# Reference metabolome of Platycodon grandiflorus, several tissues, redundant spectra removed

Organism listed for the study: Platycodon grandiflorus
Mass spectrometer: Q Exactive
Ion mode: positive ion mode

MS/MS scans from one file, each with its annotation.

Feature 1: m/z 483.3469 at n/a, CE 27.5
strong (>30%): 121.0651 [C8H9O+] 233.1536 [C15H21O2+]
medium (5-30%): 95.0861 [C7H11+] 107.0860 [C8H11+] 121.1014 [C9H13+] 133.1013 [C10H13+] 139.0754 [C8H11O2+] 149.1326 [C11H17+] 423.3259 [C29H43O2+ loss of C2H4O2] 483.3486 [C31H47O4+ (precursor)]
-> Composition C31H47O4+; not identified further. (p = 1.00)

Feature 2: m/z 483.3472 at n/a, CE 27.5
strong (>30%): 119.0859 [C9H11+] 189.1639 [C14H21+] 215.1431 [C15H19O+] 219.1381 [C14H19O2+] 483.3459 [C31H47O4+ (precursor)]
medium (5-30%): 95.0861 [C7H11+] 133.1013 [C10H13+] 147.1168 [C11H15+] 173.1326 [C13H17+] 201.1275 [C14H17O+]
-> Composition C31H47O4+; not identified further. Class: Prenol lipids. (p = 1.00)

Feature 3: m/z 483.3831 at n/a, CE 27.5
strong (>30%): 95.0861 [C7H11+] 107.0859 [C8H11+] 123.0807 [C8H11O+] 147.1169 [C11H15+] 219.1744 [C15H23O+]
medium (5-30%): 109.1016 [C8H13+] 119.0858 [C9H11+] 121.1014 [C9H13+] 189.1638 [C14H21+] 201.1637 [C15H21+]
-> Composition C32H51O3+; not identified further. Class: Prenol lipids. (p = 1.00)

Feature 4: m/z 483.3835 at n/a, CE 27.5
strong (>30%): 483.3834 [C32H51O3+ (precursor)]
medium (5-30%): 81.0706 [C6H9+] 95.0861 [C7H11+] 107.0860 [C8H11+] 109.1016 [C8H13+] 121.1015 [C9H13+] 123.1171 [C9H15+]
weak (<5%): 69.0706 [C5H9+] 135.1168 [C10H15+] 149.1329 [C11H17+]
-> Likely formula C32H50O3 ([M+H]+, ion C32H51O3+). Class: Prenol lipids. (p = 0.89)

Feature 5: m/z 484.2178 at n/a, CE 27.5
strong (>30%): 69.0343 [C4H5O+] 71.0499 [C4H7O+] 85.0291 [C4H5O2+] 87.0083 [C3H3O3+] 91.0548 [C7H7+] 93.0341 [C6H5O+] 105.0187 [C3H5O4+] 127.0392 [C6H7O3+] 145.0497 [C6H9O4+]
medium (5-30%): 97.0289 [C5H5O2+]
-> Likely formula C23H30O10 ([M+NH4]+, ion C23H34NO10+). (p = 0.98)

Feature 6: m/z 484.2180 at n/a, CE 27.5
strong (>30%): 69.0343 [C4H5O+] 71.0500 [C4H7O+] 85.0291 [C4H5O2+] 87.0083 [C3H3O3+] 91.0548 [C7H7+] 93.0341 [C6H5O+] 97.0290 [C5H5O2+] 105.0187 [C3H5O4+] 127.0392 [C6H7O3+] 145.0497 [C6H9O4+]
-> Likely formula C23H30O10 ([M+NH4]+, ion C23H34NO10+). (p = 0.97)

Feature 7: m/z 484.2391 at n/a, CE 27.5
strong (>30%): 125.0963 [C8H13O+]
medium (5-30%): 69.0343 [C4H5O+] 81.0705 [C6H9+] 85.0291 [C4H5O2+] 97.0290 [C5H5O2+] 97.1016 [C7H13+] 107.0859 [C8H11+] 127.0391 [C6H7O3+] 143.1068 [C8H15O2+] 305.1598 [C14H25O7+ loss of C6H13NO5]
-> Likely formula C20H34O12 ([M+NH4]+, ion C20H38NO12+). (p = 0.93)

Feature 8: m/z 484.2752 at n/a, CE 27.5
strong (>30%): 71.0863 [C5H11+] 99.0809 [C6H11O+] 173.1537 [C10H21O2+]
medium (5-30%): 69.0343 [C4H5O+] 73.0292 [C3H5O2+] 85.0291 [C4H5O2+] 95.0861 [C7H11+] 97.0289 [C5H5O2+] 119.0858 [C9H11+] 129.1276 [C8H17O+]
-> Likely formula C21H38O11 ([M+NH4]+, ion C21H42NO11+). Class: Fatty Acyls. (p = 0.95)

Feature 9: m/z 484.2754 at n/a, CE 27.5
strong (>30%): 57.0708 [C4H9+] 155.1431 [C10H19O+] 173.1537 [C10H21O2+]
medium (5-30%): 69.0343 [C4H5O+] 73.0292 [C3H5O2+] 81.0705 [C6H9+] 85.0291 [C4H5O2+] 85.0655 [C5H9O+] 97.0288 [C5H5O2+] 127.0392 [C6H7O3+]
-> Likely formula C21H38O11 ([M+NH4]+, ion C21H42NO11+). (p = 0.96)

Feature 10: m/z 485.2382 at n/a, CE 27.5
strong (>30%): 69.0343 [C4H5O+] 81.0706 [C6H9+] 85.0291 [C4H5O2+] 93.0704 [C7H9+] 95.0861 [C7H11+] 97.0652 [C6H9O+] 105.0703 [C8H9+] 119.0858 [C9H11+] 147.1169 [C11H15+] 219.1744 [C15H23O+]
-> Composition C24H37O10+; not identified further. (p = 0.97)

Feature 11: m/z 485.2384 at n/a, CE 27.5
strong (>30%): 81.0706 [C6H9+] 85.0292 [C4H5O2+] 93.0705 [C7H9+] 95.0861 [C7H11+] 105.0704 [C8H9+] 107.0860 [C8H11+] 109.1016 [C8H13+] 119.0859 [C9H11+] 133.1014 [C10H13+] 147.1170 [C11H15+]
-> Composition C24H37O10+; not identified further. (p = 0.98)

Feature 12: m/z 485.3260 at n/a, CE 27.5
strong (>30%): 95.0861 [C7H11+] 105.0703 [C8H9+] 107.0859 [C8H11+] 119.0858 [C9H11+] 131.0856 [C10H11+] 133.1013 [C10H13+] 145.1012 [C11H13+] 159.1169 [C12H15+] 185.1325 187.1483 [C14H19+]
-> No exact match. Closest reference: Asiatic Acid, CC1CCC2(C(=O)O)CCC3(C)C(=CCC4C5(C)CC(O)C(O)C(C)(CO)C5CCC43C)C2C1C ([M+H-H2O]+ 471.3469), shifted by +13.9793 (+O -H2). 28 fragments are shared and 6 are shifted. Ion formula C30H45O5+. Suggests CH2 oxidized to a carbonyl. The formula is firmer than the structure.

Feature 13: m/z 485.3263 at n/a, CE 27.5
strong (>30%): 95.0497 [C6H7O+] 95.0861 [C7H11+] 105.0704 [C8H9+] 107.0860 [C8H11+] 119.0858 [C9H11+] 145.1013 [C11H13+] 187.1482 [C14H19+] 203.1431 [C14H19O+] 485.3264 [C30H45O5+ (precursor)]
medium (5-30%): 131.0857 [C10H11+]
-> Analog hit: Asiatic Acid | CC1CCC2(C(=O)O)CCC3(C)C(=CCC4C5(C)CC(O)C(O)C(C)(CO)C5CCC43C)C2C1C | [M+H-H2O]+ | delta +13.9793 | +O -H2. (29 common, 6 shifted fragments) That gives C30H45O5+. Most simply CH2 oxidized to a carbonyl, position undetermined. The scaffold is a hypothesis.

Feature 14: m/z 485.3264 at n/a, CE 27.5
strong (>30%): 85.0290 91.0548 [C7H7+] 93.0340 [C6H5O+] 95.0860 [C7H11+] 105.0703 [C8H9+] 107.0859 [C8H11+] 119.0858 [C9H11+] 145.1012 [C11H13+] 187.1481 [C14H19+] 485.3261 [C30H45O5+ (precursor)]
-> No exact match. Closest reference: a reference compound, C=C(C)C1CCC2(C(=O)O)CCC3(C)C(CCC4C5(C)CCC(=O)C(C)(C)C5C(O)CC43C)C12 ([M+H]+ 471.3469), shifted by +13.9793 (+O -H2). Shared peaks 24, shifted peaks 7. Likely C30H44O5, observed as [M+H]+. The link is tentative.

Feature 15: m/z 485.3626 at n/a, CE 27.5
strong (>30%): 485.3625 [C31H49O4+ (precursor)]
medium (5-30%): 95.0861 [C7H11+] 105.0703 [C8H9+] 107.0860 [C8H11+] 119.0858 [C9H11+] 133.1013 [C10H13+] 135.1170 [C10H15+] 147.1169 [C11H15+] 189.1639 [C14H21+] 203.1796 [C15H23+]
-> Composition C31H49O4+; not identified further. Class: Prenol lipids. (p = 1.00)

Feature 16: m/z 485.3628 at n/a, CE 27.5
strong (>30%): 81.0706 [C6H9+] 95.0861 [C7H11+] 107.0859 [C8H11+] 119.0859 [C9H11+] 121.1015 [C9H13+] 133.1013 [C10H13+] 135.1170 [C10H15+] 207.1745 [C14H23O+] 485.3633 [C31H49O4+ (precursor)]
medium (5-30%): 109.1016 [C8H13+]
-> Composition C31H49O4+; not identified further. Class: Prenol lipids. (p = 1.00)

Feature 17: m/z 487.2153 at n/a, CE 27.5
strong (>30%): 487.2151 [C21H36NaO11+ (precursor)]
medium (5-30%): 443.2254 [C20H36NaO9+ loss of CO2]
weak (<5%): 81.0707 [C6H9+] 93.0706 [C7H9+] 95.0860 [C7H11+] 107.0861 [C8H11+] 313.1617 355.1723 399.1613 401.2155 [C18H34NaO8+ loss of C3H2O3]
-> Likely formula C21H36O11 ([M+Na]+, ion C21H36NaO11+). (p = 0.92)

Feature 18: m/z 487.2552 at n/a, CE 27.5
strong (>30%): 81.0706 [C6H9+] 93.0704 [C7H9+] 95.0861 [C7H11+] 105.0703 [C8H9+] 107.0860 [C8H11+] 109.1016 [C8H13+] 119.0859 [C9H11+] 133.1014 [C10H13+] 135.1169 [C10H15+] 153.1275 [C10H17O+]
-> Composition C24H39O10+; not identified further. (p = 0.95)

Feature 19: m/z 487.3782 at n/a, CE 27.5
strong (>30%): 81.0706 [C6H9+] 95.0861 [C7H11+] 107.0860 [C8H11+] 109.1015 [C8H13+] 119.0858 [C9H11+] 121.1014 [C9H13+] 133.1015 [C10H13+] 135.1170 [C10H15+] 191.1795 [C14H23+] 209.1898
-> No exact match. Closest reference: 4,5,9,9,13,20,20-heptamethyl-24-oxahexacyclo[17.3.2.0<1,18>.0<4,17>.0<5,14>.0< 8,13>]tetracos-10-yl acetate, CC(=O)OC1CCC2(C)C(CCC3(C)C2CCC2C4C5OCC4(CCC5(C)C)CCC23C)C1(C)C ([M+H]+ 485.3989), shifted by +1.9793 (+O -CH2). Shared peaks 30, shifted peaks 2. That gives C31H50O4 ([M+H]+). The link is tentative.

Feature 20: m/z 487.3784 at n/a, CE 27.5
strong (>30%): 81.0706 [C6H9+] 93.0705 [C7H9+] 95.0861 [C7H11+] 107.0860 [C8H11+] 109.1015 [C8H13+] 119.0859 [C9H11+] 121.1014 [C9H13+] 123.1171 [C9H15+] 135.1170 [C10H15+] 189.1638 [C14H21+]
-> Composition C31H51O4+; not identified further. (p = 1.00)

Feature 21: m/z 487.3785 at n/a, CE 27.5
strong (>30%): 95.0861 [C7H11+] 107.0859 [C8H11+] 119.0859 [C9H11+] 133.1014 [C10H13+] 189.1640 [C14H21+] 269.2265 [C20H29+] 409.3471 [C29H45O+ loss of C2H6O3]
medium (5-30%): 121.1015 [C9H13+] 147.1170 [C11H15+] 167.1433 [C11H19O+]
-> Composition C31H51O4+; not identified further. Class: Prenol lipids. (p = 1.00)

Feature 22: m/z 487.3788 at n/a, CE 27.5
strong (>30%): 81.0706 [C6H9+] 95.0861 [C7H11+] 107.0860 [C8H11+] 109.1016 [C8H13+] 121.1014 [C9H13+] 123.1171 [C9H15+] 135.1170 [C10H15+] 191.1794 [C14H23+] 223.1693 [C14H23O2+] 487.3801 [C31H51O4+ (precursor)]
-> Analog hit: Katonic acid methyl ester | COC(=O)C1(C)CCC2(C)CCC3(C)C(=CCC4C5(C)CCC(O)C(C)(C)C5CCC43C)C2C1 | [M+H-H2O]+ | delta +34.0055 | +H2O2. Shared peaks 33, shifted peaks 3. That gives C31H51O4+. Probably two hydroxyls across a double bond; the site is not known. The formula is firmer than the structure.

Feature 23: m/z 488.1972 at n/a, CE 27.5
strong (>30%): 71.0499 [C4H7O+] 85.0291 [C4H5O2+] 129.0548 [C6H9O3+]
medium (5-30%): 57.0344 [C3H5O+] 69.0343 [C4H5O+] 83.0499 [C5H7O+] 97.0288 [C5H5O2+] 127.0393 [C6H7O3+] 145.0495 [C6H9O4+] 147.0654 [C6H11O4+]
-> Likely formula C18H30O14 ([M+NH4]+, ion C18H34NO14+). (p = 0.91)

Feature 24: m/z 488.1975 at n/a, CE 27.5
strong (>30%): 71.0500 [C4H7O+] 85.0291 [C4H5O2+] 129.0549 [C6H9O3+]
medium (5-30%): 57.0344 [C3H5O+] 83.0498 [C5H7O+] 86.0971 97.0290 [C5H5O2+] 127.0391 [C6H7O3+] 137.0595 [C8H9O2+] 147.0652 [C6H11O4+]
-> Likely formula C18H30O14 ([M+NH4]+, ion C18H34NO14+). (p = 0.91)

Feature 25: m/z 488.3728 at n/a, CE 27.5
strong (>30%): 81.0707 [C6H9+] 93.0703 [C7H9+] 95.0860 [C7H11+] 107.0859 [C8H11+] 109.1014 [C8H13+] 119.0859 [C9H11+] 121.1015 [C9H13+] 133.1012 [C10H13+] 135.1167 [C10H15+] 488.3765 [C30H50NO4+ (precursor)]
-> Likely formula C30H46O4 ([M+NH4]+, ion C30H50NO4+). Class: Prenol lipids. (p = 0.99)

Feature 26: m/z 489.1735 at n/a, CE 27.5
strong (>30%): 445.1834 [C22H30NaO8+ loss of CO2] 489.1732 [C23H30NaO10+ (precursor)]
medium (5-30%): 241.1200 [C14H18NaO2+] 287.0374 [C9H12NaO9+] 289.0530 [C9H14NaO9+] 403.1726 [C20H28NaO7+ loss of C3H2O3]
weak (<5%): 137.0594 [C8H9O2+] 243.0480 [C8H12NaO7+] 245.0636 446.1878
-> Likely formula C23H30O10 ([M+Na]+, ion C23H30NaO10+). (p = 0.92)

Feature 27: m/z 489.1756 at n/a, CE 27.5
strong (>30%): 137.0597 [C8H9O2+]
medium (5-30%): 119.0495 [C8H7O+] 131.0493 [C9H7O+] 147.0441 [C9H7O2+] 161.0598 [C10H9O2+] 173.0598 [C11H9O2+] 231.0805 [C17H11O+] 277.0860 [C18H13O3+] 297.1119 [C18H17O4+ loss of C7H12O6] 309.1117
-> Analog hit: Dehydrodiconiferyl alcohol 4-O-beta-D-glucopyranoside | COc1cc(C2Oc3c(OC)cc(C=CCO)cc3C2CO)ccc1OC1OC(CO)C(O)C(O)C1O | [M+H-H2O]+ | delta -14.0157 | -CH2. (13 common, 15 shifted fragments) Ion formula C25H29O10+. The formula is firmer than the structure.

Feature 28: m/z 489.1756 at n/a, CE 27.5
strong (>30%): 137.0598 [C8H9O2+]
medium (5-30%): 85.0291 [C4H5O2+] 103.0547 131.0493 [C9H7O+] 147.0441 [C9H7O2+] 161.0599 [C10H9O2+] 173.0600 [C11H9O2+] 277.0860 [C18H13O3+] 297.1122 [C18H17O4+ loss of C7H12O6] 309.1119 [C19H17O4+ loss of C6H12O6]
-> Level 3: related to the [M+H-H2O]+ ion of Dehydrodiconiferyl alcohol 4-O-beta-D-glucopyranoside, COc1cc(C2Oc3c(OC)cc(C=CCO)cc3C2CO)ccc1OC1OC(CO)C(O)C(O)C1O, with -CH2 (-14.0157 Da). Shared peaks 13, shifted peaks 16. That gives C25H29O10+. The scaffold is a hypothesis.

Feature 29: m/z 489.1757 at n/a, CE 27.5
strong (>30%): 103.0547 [C8H7+] 131.0493 [C9H7O+] 137.0598 [C8H9O2+] 147.0441 [C9H7O2+] 149.0598 [C9H9O2+]
medium (5-30%): 69.0343 [C4H5O+] 85.0290 [C4H5O2+] 91.0548 [C7H7+] 119.0495 [C8H7O+] 163.0752 [C10H11O2+]
-> Level 4: C25H29O10+.

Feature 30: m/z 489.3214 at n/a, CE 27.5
strong (>30%): 69.0707 [C5H9+] 81.0705 [C6H9+] 105.0703 [C8H9+] 107.0860 [C8H11+] 267.1747 [C19H23O+] 385.2740 [C25H37O3+ loss of C4H8O3] 393.2786 [C27H37O2+ loss of C2H8O4] 411.2884 471.3101 [C29H43O5+ loss of H2O] 489.3207 [C29H45O6+ (precursor)]
-> Composition C29H45O6+; not identified further. (p = 0.99)
